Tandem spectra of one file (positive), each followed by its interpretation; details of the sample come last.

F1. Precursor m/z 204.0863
(84.0444 22) [C4H6NO+ loss of C4H8O4] (85.0283 4) (86.0599 10) [C4H8NO+ loss of C4H6O4] (87.0440 4) (96.0442 25) [C5H6NO+ loss of C3H8O4] (97.0286 4) [C5H5O2+ loss of C3H9NO3] (98.0598 7) [C5H8NO+ loss of C3H6O4] (100.0392 3) (100.0753 11) [C5H10NO+ loss of C3H4O4] (102.0546 3) (104.0708 12) [C4H10NO2+ loss of C4H4O3] (110.0599 5) [C6H8NO+ loss of C2H6O4] (112.0392 13) [C5H6NO2+ loss of C3H8O3] (112.0756 2) (114.0548 24) [C5H8NO2+ loss of C3H6O3] (116.0712 3) (126.0546 8) [C6H8NO2+ loss of C2H6O3] (128.0704 60) [C6H10NO2+ loss of C2H4O3] (130.0861 3) (132.0653 100) [C5H10NO3+ loss of C3H4O2] (138.0543 5) [C7H8NO2+ loss of CH6O3] (140.1059 5) (144.0652 15) [C6H10NO3+ loss of C2H4O2] (148.0963 6) [C6H14NO3+ loss of C2O2] (156.0652 3) (158.0811 73) [C7H12NO3+ loss of CH2O2] (158.1176 12) (159.0640 3) (168.0655 4) [C8H10NO3+ loss of 2 H2O] (169.9414 3) (176.0912 9) [C7H14NO4+ loss of CO] (186.0761 34) [C8H12NO4+ loss of H2O] (204.0861 74) [C8H14NO5+ (precursor)].
Interpretation: The ion is C8H14NO5+. tR 0.5 min.

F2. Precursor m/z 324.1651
(81.0335 5) [C5H5O+] (82.0651 7) [C5H8N+] (83.0491 4) [C5H7O+] (86.0600 6) [C4H8NO+] (87.0440 43) [C4H7O2+] (88.0393 4) (89.0596 4) (98.0598 18) [C5H8NO+] (104.0705 7) [C4H10NO2+] (110.0602 4) [C6H8NO+] (111.0441 7) [C6H7O2+] (122.8463 3) (128.0704 38) [C6H10NO2+ loss of C7H16O6] (132.0654 49) [C5H10NO3+ loss of C8H16O5] (146.0810 60) [C6H12NO3+ loss of C7H14O5] (156.0656 17) [C7H10NO3+ loss of C6H16O5] (174.0760 100) [C7H12NO4+ loss of C6H14O4] (175.0962 32) [C8H15O4+ loss of C5H11NO4] (217.2265 3) (246.8130 3) (248.7722 3) (278.1607 4) (296.1700 29) [C12H26NO7+ loss of CO] (306.1552 10) [C13H24NO7+ loss of H2O] (324.1660 9) [C13H26NO8+ (precursor)].
Interpretation: Ion formula probably C13H26NO8+. tR 0.7 min.

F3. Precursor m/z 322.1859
(104.0705 71) [C4H10NO2+] (109.1006 8) [C8H13+] (153.0913 6) [C9H13O2+ loss of C5H15NO5] (154.1225 63) [C9H16NO+ loss of C5H12O6] (172.1329 62) [C9H18NO2+ loss of C5H10O5] (173.8993 6) (184.1329 88) [C10H18NO2+ loss of C4H10O5] (185.0078 7) (210.1482 13) [C12H20NO2+ loss of C2H8O5] (218.1387 8) [C10H20NO4+ loss of C4H8O3] (230.1384 21) [C11H20NO4+ loss of C3H8O3] (231.1002 5) (258.1694 16) [C13H24NO4+ loss of CH2O2 + H2O] (276.1801 100) [C13H26NO5+ loss of CH2O2] (322.1874 77) [C14H28NO7+ (precursor)].
Interpretation: C14H28NO7+; most likely C14H27NO7 as [M+H]+. No structure assigned. tR 1.0 min.
Structure candidates for C14H27NO7 [M+H]+, most likely first: O=C(O)CCCCCCCC(NCC(O)C(O)CO)C(=O)O (in silico): 0.22; none of these: 0.78

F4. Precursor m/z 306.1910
(81.0699 4) [C6H9+] (109.1014 4) [C8H13+ loss of C6H15NO6] (154.1220 4) (156.0352 4) (166.1227 8) [C10H16NO+ loss of C4H12O5] (184.1329 12) [C10H18NO2+ loss of C4H10O4] (196.1325 15) [C11H18NO2+ loss of C3H10O4] (214.1430 5) [C11H20NO3+ loss of C3H8O3] (222.1483 30) [C13H20NO2+ loss of CH8O4] (234.1487 6) [C14H20NO2+ loss of H8O4] (240.1589 3) (246.1688 4) (252.1588 13) [C14H22NO3+ loss of 3 H2O] (260.0934 3) (270.1697 21) [C14H24NO4+ loss of 2 H2O] (288.1813 100) [C14H26NO5+ loss of H2O] (306.1950 20).
Interpretation: C14H28NO6+; most likely C14H27NO6 as [M+H]+. No structure assigned. tR 2.2 min.

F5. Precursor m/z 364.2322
(81.0699 5) [C6H9+] (83.0856 2) (84.0441 2) (86.0603 2) (95.0489 2) (95.0853 2) (97.0646 3) (99.0802 2) (102.0549 12) [C4H8NO2+] (104.0704 75) [C4H10NO2+] (109.0646 3) (109.1010 13) [C8H13+] (111.0806 2) (121.1016 2) (125.0962 3) (137.0961 5) [C9H13O+] (138.1276 3) (154.1223 52) [C9H16NO+] (166.1224 10) [C10H16NO+ loss of C7H18O6] (167.0705 4) [C9H11O3+ loss of C8H23NO4] (168.0737 5) (198.1487 6) [C11H20NO2+ loss of C6H14O5] (200.1641 87) [C11H22NO2+ loss of C6H12O5] (212.1642 76) [C12H22NO2+ loss of C5H12O5] (226.1435 10) (238.1809 6) [C14H24NO2+ loss of C3H10O5] (244.1900 3) (248.1742 2) (260.1857 16) [C13H26NO4+ loss of C4H8O3] (268.1917 3) (272.1850 38) [C14H26NO4+ loss of C3H8O3] (298.2009 6) [C16H28NO4+ loss of CH6O3] (304.2113 76) [C15H30NO5+ loss of C2H4O2] (328.2118 4) [C17H30NO5+ loss of 2 H2O] (346.2231 10) [C17H32NO6+ loss of H2O] (364.2331 100) [C17H34NO7+ (precursor)].
Interpretation: C17H34NO7+; most likely C17H33NO7 as [M+H]+. No structure assigned. tR 3.4 min.

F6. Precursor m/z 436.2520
(83.0496 16) [C5H7O+] (93.0699 48) [C7H9+] (95.0856 19) [C7H11+] (97.0644 48) [C6H9O+] (97.1013 37) [C7H13+] (99.0438 29) [C5H7O2+] (109.1009 23) [C8H13+] (111.0804 46) [C7H11O+] (121.0641 28) [C8H9O+] (125.0959 66) (129.8539 20) (139.0754 100) [C8H11O2+] (167.0703 89) [C9H11O3+] (171.1004 25) [C9H15O3+] (173.0594 43) [C11H9O2+] (189.1111 32) [C9H17O4+] (190.0605 29) (205.0861 50) [C12H13O3+] (216.1750 21) [C15H22N+] (217.0853 28) [C13H13O3+] (245.1378 73) [C12H21O5+ loss of C8H17NO4] (383.2100 29) (401.2148 32) [C20H33O8+ loss of H2O + NH3] (418.2276 23) (424.7081 21).
Interpretation: The ion is C20H38NO9+. tR 3.6 min.

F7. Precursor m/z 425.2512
(79.0543 23) [C6H7+] (81.0700 22) [C6H9+] (83.0492 6) [C5H7O+] (83.0856 19) (93.0698 28) [C7H9+] (95.0493 7) [C6H7O+] (95.0853 26) [C7H11+] (97.0648 8) [C6H9O+] (97.1013 32) [C7H13+] (99.0440 12) (105.0699 11) [C8H9+] (107.0493 6) (107.0855 38) [C8H11+] (109.0652 9) [C7H9O+] (109.1014 8) [C8H13+] (117.0701 7) (119.0854 14) [C9H11+] (121.0650 7) [C8H9O+] (121.1011 16) (123.0808 9) (125.0599 6) [C7H9O2+] (125.0960 26) (131.0858 6) (133.1013 9) (135.0804 11) (135.1167 55) [C10H15+] (139.0756 6) [C8H11O2+] (145.1010 35) [C11H13+] (153.0912 9) [C9H13O2+] (163.1115 82) [C11H15O+] (181.1223 13) [C11H17O2+] (199.1327 7) [C11H19O3+] (209.1151 15) (227.1275 91) [C12H19O4+ loss of C11H18O3] (273.1129 7) (425.2541 100) [C23H37O7+ (precursor)].
Interpretation: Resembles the [M+H-H2O]+ spectrum of 2-[5-[2-[2-[5-(2-oxopropyl)oxolan-2-yl]propanoyloxy]butyl]oxolan-2-yl]propanoic acid (CCC(CC1CCC(C(C)C(=O)O)O1)OC(=O)C(C)C1CCC(CC(C)=O)O1, m/z 381.2272); the precursor differs by +C2H4O. (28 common, 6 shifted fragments) That gives C23H37O7+. The formula is firmer than the structure. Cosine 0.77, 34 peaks. tR 4.5 min.

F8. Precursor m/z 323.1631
(81.0699 6) [C6H9+] (91.0541 7) [C7H7+] (93.0697 5) [C7H9+] (105.0697 14) [C8H9+] (107.0490 41) [C7H7O+] (117.0699 6) [C9H9+] (121.0645 6) [C8H9O+] (131.0853 7) [C10H11+ loss of C11H12O3] (133.0646 54) [C9H9O+ loss of C12H14O2] (136.0517 7) (147.0802 15) [C10H11O+ loss of C11H12O2] (151.0752 54) [C9H11O2+ loss of C12H12O] (157.0648 9) [C11H9O+ loss of C10H14O2] (157.1008 8) [C12H13+ loss of C9H10O3] (159.0802 5) [C11H11O+ loss of C10H12O2] (161.0595 35) [C10H9O2+ loss of C11H14O] (170.0727 5) (171.0798 5) [C12H11O+ loss of C9H12O2] (175.0751 10) [C11H11O2+ loss of C10H12O] (176.0830 100) [C11H12O2+•] (177.0908 35) [C11H13O2+ loss of C10H10O] (185.0958 21) [C13H13O+ loss of C8H10O2] (188.0831 7) (189.0908 14) [C12H13O2+ loss of C9H10O] (201.0905 7) [C13H13O2+ loss of C8H10O] (202.0983 5) (203.1059 8) [C13H15O2+ loss of C8H8O] (215.1062 7) [C14H15O2+ loss of C7H8O] (227.1070 5) [C15H15O2+ loss of C6H8O] (229.1225 5) [C15H17O2+ loss of C6H6O] (230.1297 8) (243.1011 10) [C15H15O3+ loss of C6H8] (259.1690 11) (269.1176 8) [C17H17O3+ loss of C4H6] (281.1176 13) [C18H17O3+ loss of C3H6] (323.1634 82) [C21H23O3+ (precursor)].
Interpretation: The ion is best explained as C21H23O3+. tR 5.3 min.

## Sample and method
Organism listed for the study: Homo sapiens
Mass spectrometer: Q Exactive
Study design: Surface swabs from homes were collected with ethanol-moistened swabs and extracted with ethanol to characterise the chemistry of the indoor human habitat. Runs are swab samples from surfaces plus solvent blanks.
Material: surface swab
Setting: house
Extract: ethanol
Dataset: Homechem LCMS data
